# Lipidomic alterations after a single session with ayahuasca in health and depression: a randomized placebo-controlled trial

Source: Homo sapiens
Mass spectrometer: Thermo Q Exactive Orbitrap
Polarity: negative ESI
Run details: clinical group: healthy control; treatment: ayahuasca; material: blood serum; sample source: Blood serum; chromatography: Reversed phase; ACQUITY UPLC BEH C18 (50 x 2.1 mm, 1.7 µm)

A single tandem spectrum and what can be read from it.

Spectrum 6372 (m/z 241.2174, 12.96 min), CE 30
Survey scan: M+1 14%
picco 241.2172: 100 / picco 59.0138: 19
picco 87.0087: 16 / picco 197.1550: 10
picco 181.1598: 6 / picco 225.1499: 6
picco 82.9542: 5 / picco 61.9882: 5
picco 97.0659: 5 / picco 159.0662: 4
Ion formula C15H29O2-; adduct and structure open. (p = 0.96).
Annotated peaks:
59.0138 = C2H3O2-
97.0659 = C6H9O-
181.1598 = C12H21O- loss of C3H8O
197.1550 = C12H21O2- loss of C3H8
241.2172 = precursor
